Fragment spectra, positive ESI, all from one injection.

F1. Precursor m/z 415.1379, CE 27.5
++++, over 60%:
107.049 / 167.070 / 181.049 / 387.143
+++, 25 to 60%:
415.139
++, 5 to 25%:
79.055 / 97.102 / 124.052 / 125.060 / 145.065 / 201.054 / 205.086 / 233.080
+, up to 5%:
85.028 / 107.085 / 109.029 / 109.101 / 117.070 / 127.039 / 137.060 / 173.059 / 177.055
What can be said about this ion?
Ion formula C22H23O8+; adduct and structure open.
Assigned peaks: 415.139 precursor; 387.143 C21H23O7+ loss of CO; 233.080 C13H13O4+; 205.086 C12H13O3+; 201.054 C12H9O3+; 181.049 C9H9O4+; 173.059 C11H9O2+; 167.070 C9H11O3+; 145.065 C10H9O+; 137.060 C8H9O2+; 125.060 C7H9O2+; 124.052 C7H8O2+•; 117.070 C9H9+; 107.049 C7H7O+; 97.102 C7H13+; 79.055 C6H7+
Chance of each structure: 0.19 COc1cc(C=C(C=O)C(C=O)=Cc2cc(OC)c(O)c(OC)c2)cc(OC)c1O as [M+H]+; 0.07 C=C(C(=O)c1cc(OC)c(O)c(OC)c1)C(CO)C(=O)c1cc(OC)c(O)c(OC)c1 as [M+H-H2O]+; 0.04 COc1cc(C2OC(=O)C3C(c4cc(OC)c(O)c(OC)c4)OCC23)cc(OC)c1O as [M+H-H2O]+ (in silico); 0.70 not listed

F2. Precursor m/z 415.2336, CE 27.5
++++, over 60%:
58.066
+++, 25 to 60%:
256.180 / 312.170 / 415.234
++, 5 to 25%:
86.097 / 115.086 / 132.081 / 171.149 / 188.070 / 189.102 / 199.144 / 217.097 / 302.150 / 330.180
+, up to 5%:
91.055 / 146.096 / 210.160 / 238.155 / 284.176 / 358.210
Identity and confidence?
Tentoxin, C22H30N4O4, [M+H]+, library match (level 2). SMILES CC(C)CC1NC(=O)C(C)N(C)C(=O)CNC(=O)C(=Cc2ccccc2)N(C)C1=O No standard was run, so an isomer is possible. Belongs to Organic acids and derivatives / Carboxylic acids and derivatives.
Assigned peaks: 415.234 precursor; 330.180 C18H24N3O3+ loss of C4H7NO; 312.170 C18H22N3O2+; 302.150 C16H20N3O3+; 284.176 C17H22N3O+; 256.180 C16H22N3+; 238.155 C12H20N3O2+; 217.097 C12H13N2O2+; 210.160 C11H20N3O+; 199.144 C10H19N2O2+; 189.102 C11H13N2O+; 188.070 C11H10NO2+; 171.149 C9H19N2O+; 146.096 C10H12N+; 132.081 C9H10N+; 115.086 C5H11N2O+; 91.055 C7H7+; 86.097 C5H12N+; 58.066 C3H8N+

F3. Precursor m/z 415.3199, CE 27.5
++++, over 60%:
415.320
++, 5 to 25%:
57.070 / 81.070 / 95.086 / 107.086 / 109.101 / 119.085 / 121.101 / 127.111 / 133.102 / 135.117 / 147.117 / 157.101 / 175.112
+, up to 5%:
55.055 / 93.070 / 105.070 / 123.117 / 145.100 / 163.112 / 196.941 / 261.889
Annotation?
Ion formula C27H43O3+; adduct and structure open. Class: Steroids and steroid derivatives.
Assigned peaks: 415.320 precursor; 175.112 C12H15O+; 163.112 C11H15O+; 157.101 C12H13+; 147.117 C11H15+; 135.117 C10H15+; 133.102 C10H13+; 127.111 C8H15O+; 123.117 C9H15+; 121.101 C9H13+; 119.085 C9H11+; 109.101 C8H13+; 107.086 C8H11+; 105.070 C8H9+; 95.086 C7H11+; 93.070 C7H9+; 81.070 C6H9+; 57.070 C4H9+; 55.055 C4H7+
Chance of each structure for C27H42O3 [M+H]+: 0.22 CC(C)C(=O)CCC(C)C1CCC2C3C(C=O)=C4CC(O)CCC4(C)C3CCC12C; 0.07 CC(CCC(O)C(C)(C)O)C1CCC2C3C(=O)C=C4C=CCCC4(C)C3CCC12C; 0.07 diosgenin, CC1CCC2(OC1)OC1CC3C4CC=C5CC(O)CCC5(C)C4CCC3(C)C1C2C; 0.06 CC(C)C(=O)CCC(C)C1CCC2C3C(=O)C=C4CC(O)CCC4(C)C3CCC12C; 0.58 not listed

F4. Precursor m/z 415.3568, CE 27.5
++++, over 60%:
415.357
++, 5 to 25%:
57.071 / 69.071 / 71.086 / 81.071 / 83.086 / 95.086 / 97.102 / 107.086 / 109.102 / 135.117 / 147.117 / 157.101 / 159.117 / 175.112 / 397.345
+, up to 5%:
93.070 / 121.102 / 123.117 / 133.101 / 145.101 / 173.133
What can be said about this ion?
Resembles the [M+H-H2O]+ spectrum of cholestan-6-oxo-3,5-diol (LMST01010126) (CC(C)CCCC(C)C1CCC2C3CC(=O)C4(O)CC(O)CCC4(C)C3CCC12C, m/z 401.3414); the precursor differs by +CH2. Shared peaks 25, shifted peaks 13. Ion formula C28H47O2+. Probably one more CH2 (methylated form or homolog); the site is not known. The formula is firmer than the structure.
Assigned peaks: 415.357 precursor; 397.345 C28H45O+ loss of H2O; 175.112 C12H15O+; 173.133 C13H17+; 159.117 C12H15+; 157.101 C12H13+; 147.117 C11H15+; 145.101 C11H13+; 135.117 C10H15+; 133.101 C10H13+; 123.117 C9H15+; 121.102 C9H13+; 109.102 C8H13+; 107.086 C8H11+; 97.102 C7H13+; 95.086 C7H11+; 93.070 C7H9+; 83.086 C6H11+; 81.071 C6H9+; 71.086 C5H11+; 69.071 C5H9+; 57.071 C4H9+

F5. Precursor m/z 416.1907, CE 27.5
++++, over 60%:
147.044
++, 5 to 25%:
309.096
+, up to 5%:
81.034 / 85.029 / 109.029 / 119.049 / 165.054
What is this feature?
C19H30NO9+; most likely C19H26O9 as [M+NH4]+. No structure assigned.
Assigned peaks: 165.054 C9H9O3+; 147.044 C9H7O2+

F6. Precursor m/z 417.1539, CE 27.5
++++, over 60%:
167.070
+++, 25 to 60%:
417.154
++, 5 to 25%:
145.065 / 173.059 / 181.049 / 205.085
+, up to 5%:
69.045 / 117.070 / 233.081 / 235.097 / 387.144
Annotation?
Ion formula C22H25O8+; adduct and structure open. Class: Furanoid lignans.
Assigned peaks: 417.154 precursor; 387.144 C21H23O7+ loss of CH2O; 181.049 C9H9O4+; 173.059 C11H9O2+; 167.070 C9H11O3+; 145.065 C10H9O+
Chance of each structure for C22H26O9 [M+H-H2O]+: 0.34 Ciwujiatone, COc1cc(C(=O)C2COC(c3cc(OC)c(O)c(OC)c3)C2CO)cc(OC)c1O; 0.66 not listed

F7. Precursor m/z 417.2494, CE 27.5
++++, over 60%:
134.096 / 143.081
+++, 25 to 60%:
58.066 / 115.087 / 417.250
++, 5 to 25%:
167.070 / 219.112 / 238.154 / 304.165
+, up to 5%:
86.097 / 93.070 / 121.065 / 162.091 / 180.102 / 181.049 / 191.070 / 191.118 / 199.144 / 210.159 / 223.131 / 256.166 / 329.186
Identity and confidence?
C22H33N4O4+; most likely C22H32N4O4 as [M+H]+. No structure assigned. Class: Carboxylic acids and derivatives.
Assigned peaks: 417.250 precursor; 304.165 C16H22N3O3+; 238.154 C12H20N3O2+; 219.112 C12H15N2O2+; 167.070 C9H11O3+; 162.091 C10H12NO+; 143.081 C6H11N2O2+; 134.096 C9H12N+; 115.087 C5H11N2O+; 86.097 C5H12N+; 58.066 C3H8N+
Chance of each structure for C22H32N4O4 [M+H]+: 0.14 CC(C)CC1N=C(O)C(C)N(C)C(=O)CN=C(O)C(Cc2ccccc2)N(C)C1=O; 0.03 CC(C)CC1NC(=O)C(Cc2ccccc2)N(C)C(=O)CNC(=O)C(C)N(C)C1=O (in silico); 0.83 not listed

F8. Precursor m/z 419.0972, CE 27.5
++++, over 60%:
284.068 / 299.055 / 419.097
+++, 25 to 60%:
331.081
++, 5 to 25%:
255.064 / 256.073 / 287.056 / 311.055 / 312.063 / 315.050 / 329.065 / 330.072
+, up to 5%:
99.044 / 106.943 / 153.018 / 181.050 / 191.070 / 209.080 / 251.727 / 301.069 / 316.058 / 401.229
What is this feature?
Ion formula C20H19O10+; adduct and structure open.
Assigned peaks: 419.097 precursor; 331.081 C17H15O7+ loss of C3H4O3; 329.065 C17H13O7+ loss of C3H6O3; 315.050 C16H11O7+; 312.063 C17H12O6+•; 311.055 C17H11O6+; 299.055 C16H11O6+; 287.056 C15H11O6+; 284.068 C16H12O5+•; 256.073 C15H12O4+•; 255.064 C15H11O4+; 191.070 C11H11O3+

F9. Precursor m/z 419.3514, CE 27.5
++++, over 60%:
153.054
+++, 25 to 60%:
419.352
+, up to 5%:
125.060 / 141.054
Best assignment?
C27H47O3+; most likely C27H46O3 as [M+H]+. No structure assigned.
Assigned peaks: 419.352 precursor; 153.054 C8H9O3+
Chance of each structure for C27H46O3 [M+H]+: 0.08 CCCCCCCCCCCCCCCCCCCCC1=CC(=O)C=C(OC)C1=O (in silico); 0.04 COc1c(O)cc(O)cc1CCC(C)CCCC(C)CCCC(C)CCC=C(C)C; 0.88 not listed

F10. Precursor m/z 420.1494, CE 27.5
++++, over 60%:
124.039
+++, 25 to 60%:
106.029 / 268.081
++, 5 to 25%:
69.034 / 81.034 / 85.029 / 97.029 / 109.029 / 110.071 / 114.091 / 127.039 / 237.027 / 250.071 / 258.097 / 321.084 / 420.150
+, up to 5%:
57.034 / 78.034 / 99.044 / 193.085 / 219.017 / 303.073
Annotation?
C17H26NO11+; most likely C17H25NO11 as [M+H]+. No structure assigned. Class: Fatty Acyls.
Assigned peaks: 420.150 precursor; 321.084 C15H15NO7+•; 258.097 C11H16NO6+; 127.039 C6H7O3+; 124.039 C6H6NO2+; 114.091 C6H12NO+; 109.029 C6H5O2+; 106.029 C6H4NO+; 97.029 C5H5O2+; 85.029 C4H5O2+; 81.034 C5H5O+; 69.034 C4H5O+
Chance of each structure for C17H25NO11 [M+H]+: 0.16 O=C(OCC1OC(OCC(O)C(O)C(O)CO)C(O)C(O)C1O)c1cccnc1 (in silico); 0.03 O=C(OCC1OC(OC(C(O)CO)C(O)CO)C(O)C(O)C1O)c1cccnc1 (in silico); 0.03 O=C(OCC1OC(OC(CO)C(O)C(O)CO)C(O)C(O)C1O)c1cccnc1 (in silico); 0.78 not listed

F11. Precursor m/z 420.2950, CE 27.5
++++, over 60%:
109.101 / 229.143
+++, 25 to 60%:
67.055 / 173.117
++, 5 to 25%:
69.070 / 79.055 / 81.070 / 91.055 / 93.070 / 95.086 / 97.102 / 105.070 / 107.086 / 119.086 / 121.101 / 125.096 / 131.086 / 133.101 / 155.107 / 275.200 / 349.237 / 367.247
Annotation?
C21H42NO7+; most likely C21H38O7 as [M+NH4]+. No structure assigned.
Assigned peaks: 367.247 C21H35O5+ loss of 2 H2O + NH3; 349.237 C21H33O4+ loss of H9NO3; 275.200 C18H27O2+; 229.143 C12H21O4+; 173.117 C9H17O3+; 155.107 C9H15O2+; 133.101 C10H13+; 131.086 C10H11+; 125.096 C8H13O+; 121.101 C9H13+; 119.086 C9H11+; 109.101 C8H13+; 107.086 C8H11+; 105.070 C8H9+; 97.102 C7H13+; 95.086 C7H11+; 93.070 C7H9+; 91.055 C7H7+; 81.070 C6H9+; 79.055 C6H7+; 69.070 C5H9+; 67.055 C5H7+

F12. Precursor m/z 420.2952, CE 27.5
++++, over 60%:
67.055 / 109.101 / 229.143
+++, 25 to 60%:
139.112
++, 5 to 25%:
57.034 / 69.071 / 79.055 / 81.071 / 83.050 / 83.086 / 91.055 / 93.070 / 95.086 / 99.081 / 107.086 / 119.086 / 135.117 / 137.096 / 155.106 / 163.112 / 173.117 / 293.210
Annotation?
C21H42NO7+; most likely C21H38O7 as [M+NH4]+. No structure assigned. Class: Fatty Acyls.
Assigned peaks: 293.210 C18H29O3+; 229.143 C12H21O4+; 173.117 C9H17O3+; 163.112 C11H15O+; 155.106 C9H15O2+; 139.112 C9H15O+; 137.096 C9H13O+; 135.117 C10H15+; 119.086 C9H11+; 109.101 C8H13+; 107.086 C8H11+; 99.081 C6H11O+; 95.086 C7H11+; 93.070 C7H9+; 91.055 C7H7+; 83.086 C6H11+; 83.050 C5H7O+; 81.071 C6H9+; 79.055 C6H7+; 69.071 C5H9+; 67.055 C5H7+; 57.034 C3H5O+

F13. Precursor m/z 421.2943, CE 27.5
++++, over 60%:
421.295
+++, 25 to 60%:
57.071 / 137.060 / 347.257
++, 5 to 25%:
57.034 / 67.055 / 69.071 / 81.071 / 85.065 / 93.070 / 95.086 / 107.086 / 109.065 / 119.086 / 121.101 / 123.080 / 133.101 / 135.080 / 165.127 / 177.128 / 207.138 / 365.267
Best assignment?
Ion formula C25H41O5+; adduct and structure open.
Assigned peaks: 421.295 precursor; 347.257 C22H35O3+ loss of C3H6O2; 207.138 C13H19O2+; 177.128 C12H17O+; 165.127 C11H17O+; 137.060 C8H9O2+; 135.080 C9H11O+; 133.101 C10H13+; 123.080 C8H11O+; 121.101 C9H13+; 119.086 C9H11+; 109.065 C7H9O+; 107.086 C8H11+; 95.086 C7H11+; 93.070 C7H9+; 85.065 C5H9O+; 81.071 C6H9+; 69.071 C5H9+; 67.055 C5H7+; 57.071 C4H9+; 57.034 C3H5O+

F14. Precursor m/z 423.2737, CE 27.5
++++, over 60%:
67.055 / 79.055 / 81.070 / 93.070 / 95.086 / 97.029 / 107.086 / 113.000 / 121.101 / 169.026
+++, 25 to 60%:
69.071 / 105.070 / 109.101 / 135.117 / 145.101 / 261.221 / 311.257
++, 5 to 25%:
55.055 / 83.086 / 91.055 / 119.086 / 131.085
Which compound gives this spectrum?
Ion formula C24H39O6+; adduct and structure open.
Assigned peaks: 261.221 C18H29O+; 145.101 C11H13+; 135.117 C10H15+; 131.085 C10H11+; 121.101 C9H13+; 119.086 C9H11+; 109.101 C8H13+; 107.086 C8H11+; 105.070 C8H9+; 97.029 C5H5O2+; 95.086 C7H11+; 93.070 C7H9+; 91.055 C7H7+; 83.086 C6H11+; 81.070 C6H9+; 79.055 C6H7+; 69.071 C5H9+; 67.055 C5H7+; 55.055 C4H7+

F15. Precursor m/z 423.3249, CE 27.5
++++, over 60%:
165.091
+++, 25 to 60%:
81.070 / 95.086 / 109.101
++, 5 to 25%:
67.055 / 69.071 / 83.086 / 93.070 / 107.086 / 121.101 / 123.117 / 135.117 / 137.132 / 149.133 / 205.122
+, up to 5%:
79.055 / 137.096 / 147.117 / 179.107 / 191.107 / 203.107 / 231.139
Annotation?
Ion formula C29H43O2+; adduct and structure open. Class: Prenol lipids.
Assigned peaks: 231.139 C15H19O2+; 205.122 C13H17O2+; 203.107 C13H15O2+; 191.107 C12H15O2+; 179.107 C11H15O2+; 165.091 C10H13O2+; 149.133 C11H17+; 147.117 C11H15+; 137.132 C10H17+; 137.096 C9H13O+; 135.117 C10H15+; 123.117 C9H15+; 121.101 C9H13+; 109.101 C8H13+; 107.086 C8H11+; 95.086 C7H11+; 93.070 C7H9+; 83.086 C6H11+; 81.070 C6H9+; 79.055 C6H7+; 69.071 C5H9+; 67.055 C5H7+
Chance of each structure: 0.30 Vatiquinone, CC(C)=CCCC(C)=CCCC(C)=CCCC(C)(O)CCC1=C(C)C(=O)C(C)=C(C)C1=O as [M+H-H2O]+; 0.10 CC(C)=CCCC(C)=CC=CC(C)=CCCC1(C)CCc2c(C)c(O)c(C)c(C)c2O1 as [M+H]+; 0.60 not listed

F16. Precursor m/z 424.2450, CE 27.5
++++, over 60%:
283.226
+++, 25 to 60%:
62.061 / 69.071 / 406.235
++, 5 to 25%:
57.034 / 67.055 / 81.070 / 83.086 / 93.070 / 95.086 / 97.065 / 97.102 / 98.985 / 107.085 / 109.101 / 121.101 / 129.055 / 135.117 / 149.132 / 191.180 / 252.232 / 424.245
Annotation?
Lipid: LPE 14:1 (C19H38NO7P, [M+H]+).
Assigned peaks: 424.245 precursor; 406.235 C19H37NO6P+ loss of H2O; 283.226 C17H31O3+; 252.232 C16H30NO+; 191.180 C14H23+; 149.132 C11H17+; 135.117 C10H15+; 129.055 C6H9O3+; 121.101 C9H13+; 109.101 C8H13+; 107.085 C8H11+; 98.985 H4O4P+; 97.102 C7H13+; 97.065 C6H9O+; 95.086 C7H11+; 93.070 C7H9+; 83.086 C6H11+; 81.070 C6H9+; 69.071 C5H9+; 67.055 C5H7+; 62.061 C2H8NO+; 57.034 C3H5O+

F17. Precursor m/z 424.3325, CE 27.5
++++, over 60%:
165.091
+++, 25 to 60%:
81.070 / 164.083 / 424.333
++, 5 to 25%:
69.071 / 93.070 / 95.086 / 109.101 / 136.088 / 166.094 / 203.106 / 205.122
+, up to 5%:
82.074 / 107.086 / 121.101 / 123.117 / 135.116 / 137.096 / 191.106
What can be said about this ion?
Formula only (level 4): ion C29H44O2+; adduct uncertain.
Assigned peaks: 424.333 precursor; 205.122 C13H17O2+; 203.106 C13H15O2+; 191.106 C12H15O2+; 165.091 C10H13O2+; 164.083 C10H12O2+•; 121.101 C9H13+; 109.101 C8H13+; 95.086 C7H11+; 93.070 C7H9+; 81.070 C6H9+; 69.071 C5H9+

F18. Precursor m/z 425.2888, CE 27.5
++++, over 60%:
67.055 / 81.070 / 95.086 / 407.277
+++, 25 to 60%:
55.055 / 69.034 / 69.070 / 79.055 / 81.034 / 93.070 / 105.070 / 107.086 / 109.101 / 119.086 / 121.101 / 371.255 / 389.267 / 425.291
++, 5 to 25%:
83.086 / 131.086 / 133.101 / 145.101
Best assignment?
Ion formula C24H41O6+; adduct and structure open.
Assigned peaks: 425.291 precursor; 145.101 C11H13+; 133.101 C10H13+; 131.086 C10H11+; 121.101 C9H13+; 119.086 C9H11+; 109.101 C8H13+; 107.086 C8H11+; 105.070 C8H9+; 95.086 C7H11+; 93.070 C7H9+; 83.086 C6H11+; 81.070 C6H9+; 81.034 C5H5O+; 79.055 C6H7+; 69.070 C5H9+; 69.034 C4H5O+; 67.055 C5H7+; 55.055 C4H7+

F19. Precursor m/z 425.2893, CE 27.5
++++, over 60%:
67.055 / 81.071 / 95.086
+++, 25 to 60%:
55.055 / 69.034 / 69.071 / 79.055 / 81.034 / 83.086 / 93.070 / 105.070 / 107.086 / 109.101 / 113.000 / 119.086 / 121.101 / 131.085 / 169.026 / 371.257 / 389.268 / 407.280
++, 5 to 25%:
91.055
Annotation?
Ion formula C24H41O6+; adduct and structure open.
Assigned peaks: 407.280 C24H39O5+ loss of H2O; 389.268 C24H37O4+ loss of 2 H2O; 371.257 C24H35O3+ loss of 3 H2O; 131.085 C10H11+; 121.101 C9H13+; 119.086 C9H11+; 109.101 C8H13+; 107.086 C8H11+; 105.070 C8H9+; 95.086 C7H11+; 93.070 C7H9+; 91.055 C7H7+; 83.086 C6H11+; 81.071 C6H9+; 81.034 C5H5O+; 79.055 C6H7+; 69.071 C5H9+; 69.034 C4H5O+; 67.055 C5H7+; 55.055 C4H7+

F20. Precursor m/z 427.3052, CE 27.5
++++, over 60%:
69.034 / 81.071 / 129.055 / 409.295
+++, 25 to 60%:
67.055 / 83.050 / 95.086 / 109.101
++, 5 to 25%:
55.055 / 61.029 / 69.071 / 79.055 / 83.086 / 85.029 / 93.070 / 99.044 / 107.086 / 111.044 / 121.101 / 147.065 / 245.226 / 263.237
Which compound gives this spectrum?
C24H43O6+; most likely C24H42O6 as [M+H]+. No structure assigned. Class: Fatty Acyls.
Assigned peaks: 409.295 C24H41O5+ loss of H2O; 263.237 C18H31O+; 245.226 C18H29+; 147.065 C6H11O4+; 129.055 C6H9O3+; 121.101 C9H13+; 111.044 C6H7O2+; 109.101 C8H13+; 107.086 C8H11+; 99.044 C5H7O2+; 95.086 C7H11+; 93.070 C7H9+; 85.029 C4H5O2+; 83.086 C6H11+; 83.050 C5H7O+; 81.071 C6H9+; 79.055 C6H7+; 69.071 C5H9+; 69.034 C4H5O+; 67.055 C5H7+; 61.029 C2H5O2+; 55.055 C4H7+
Chance of each structure for C24H42O6 [M+H]+: 0.20 CCCCCC=CCC=CCCCCCCCC(=O)OCC(O)C1OCC(O)C1O; 0.04 CCCCCC=CCC=CCCCCCCCC(=O)OC(CO)C1OCC(O)C1O; 0.04 CCCCCCC(O)CC=CCCCCCCCC(=O)OC1COC2C(O)COC12; 0.72 not listed

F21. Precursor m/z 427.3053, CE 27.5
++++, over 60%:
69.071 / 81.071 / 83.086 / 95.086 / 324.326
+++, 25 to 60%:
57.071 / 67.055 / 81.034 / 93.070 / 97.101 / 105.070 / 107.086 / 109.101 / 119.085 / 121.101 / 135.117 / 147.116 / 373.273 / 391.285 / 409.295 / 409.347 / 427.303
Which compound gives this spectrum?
Ion formula probably C24H43O6+.
Assigned peaks: 427.303 precursor; 409.295 C24H41O5+ loss of H2O; 391.285 C24H39O4+ loss of 2 H2O; 373.273 C24H37O3+ loss of 3 H2O; 147.116 C11H15+; 135.117 C10H15+; 121.101 C9H13+; 119.085 C9H11+; 109.101 C8H13+; 107.086 C8H11+; 105.070 C8H9+; 97.101 C7H13+; 95.086 C7H11+; 93.070 C7H9+; 83.086 C6H11+; 81.071 C6H9+; 81.034 C5H5O+; 69.071 C5H9+; 67.055 C5H7+; 57.071 C4H9+

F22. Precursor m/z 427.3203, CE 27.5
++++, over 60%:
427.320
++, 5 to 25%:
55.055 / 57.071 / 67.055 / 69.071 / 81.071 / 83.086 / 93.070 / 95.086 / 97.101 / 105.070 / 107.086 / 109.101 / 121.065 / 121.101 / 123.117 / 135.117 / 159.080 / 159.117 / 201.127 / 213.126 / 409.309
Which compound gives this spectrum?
Ion formula C28H43O3+; adduct and structure open.
Assigned peaks: 427.320 precursor; 409.309 C28H41O2+ loss of H2O; 201.127 C14H17O+; 159.117 C12H15+; 159.080 C11H11O+; 135.117 C10H15+; 123.117 C9H15+; 121.101 C9H13+; 121.065 C8H9O+; 109.101 C8H13+; 107.086 C8H11+; 105.070 C8H9+; 97.101 C7H13+; 95.086 C7H11+; 93.070 C7H9+; 83.086 C6H11+; 81.071 C6H9+; 69.071 C5H9+; 67.055 C5H7+; 57.071 C4H9+; 55.055 C4H7+

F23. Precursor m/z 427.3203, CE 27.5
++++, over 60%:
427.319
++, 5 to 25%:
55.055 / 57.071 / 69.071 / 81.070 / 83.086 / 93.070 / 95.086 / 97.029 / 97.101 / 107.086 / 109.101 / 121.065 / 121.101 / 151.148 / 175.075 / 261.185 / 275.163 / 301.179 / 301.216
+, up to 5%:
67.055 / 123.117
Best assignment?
Ion formula C28H43O3+; adduct and structure open.
Assigned peaks: 427.319 precursor; 301.216 C20H29O2+; 301.179 C19H25O3+; 261.185 C17H25O2+; 175.075 C11H11O2+; 151.148 C11H19+; 123.117 C9H15+; 121.101 C9H13+; 121.065 C8H9O+; 109.101 C8H13+; 107.086 C8H11+; 97.101 C7H13+; 97.029 C5H5O2+; 95.086 C7H11+; 93.070 C7H9+; 83.086 C6H11+; 81.070 C6H9+; 69.071 C5H9+; 67.055 C5H7+; 57.071 C4H9+; 55.055 C4H7+

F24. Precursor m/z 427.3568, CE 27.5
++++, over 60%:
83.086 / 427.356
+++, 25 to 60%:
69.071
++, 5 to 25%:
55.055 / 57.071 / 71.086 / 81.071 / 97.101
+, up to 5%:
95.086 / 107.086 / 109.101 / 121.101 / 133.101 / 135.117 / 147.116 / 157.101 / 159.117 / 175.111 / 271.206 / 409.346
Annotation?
C29H47O2+; most likely C29H46O2 as [M+H]+. No structure assigned. Class: Steroids and steroid derivatives.
Assigned peaks: 427.356 precursor; 157.101 C12H13+; 107.086 C8H11+; 97.101 C7H13+; 95.086 C7H11+; 83.086 C6H11+; 81.071 C6H9+; 71.086 C5H11+; 69.071 C5H9+; 57.071 C4H9+; 55.055 C4H7+
Chance of each structure for C29H46O2 [M+H]+: 0.23 7-Oxostigmasterol, CCC(C=CC(C)C1CCC2C3C(=O)C=C4CC(O)CCC4(C)C3CCC12C)C(C)C; 0.17 6-Hydroxystigmasta-4,22-dien-3-one, CCC(C=CC(C)C1CCC2C3CC(O)C4=CC(=O)CCC4(C)C3CCC12C)C(C)C; 0.13 CCC(C=CC(C)C1CCC2C3CC(=O)C4CC5OC5CC4(C)C3CCC12C)C(C)C; 0.08 CCC(C=CC(C)C1CCC2C3CC=C4CC(O)CC(=O)C4(C)C3CCC12C)C(C)C; 0.39 not listed

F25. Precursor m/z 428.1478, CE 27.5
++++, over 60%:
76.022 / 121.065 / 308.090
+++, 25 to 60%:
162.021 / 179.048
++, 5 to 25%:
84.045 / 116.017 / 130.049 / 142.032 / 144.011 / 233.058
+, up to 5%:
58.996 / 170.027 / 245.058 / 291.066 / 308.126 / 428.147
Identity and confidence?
C18H26N3O7S+; most likely C18H25N3O7S as [M+H]+. No structure assigned. Class: Carboxylic acids and derivatives.
Assigned peaks: 428.147 precursor; 308.090 C10H18N3O6S+; 179.048 C5H11N2O3S+; 162.021 C5H8NO3S+; 144.011 C5H6NO2S+; 142.032 C6H8NOS+; 130.049 C5H8NO3+; 121.065 C8H9O+; 116.017 C4H6NOS+; 84.045 C4H6NO+; 76.022 C2H6NS+

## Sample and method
Organism listed for the study: Oryza sativa
Mass spectrometer: Q Exactive
Study: Reference metabolome of Oryza sativa, several tissues, redundant spectra removed
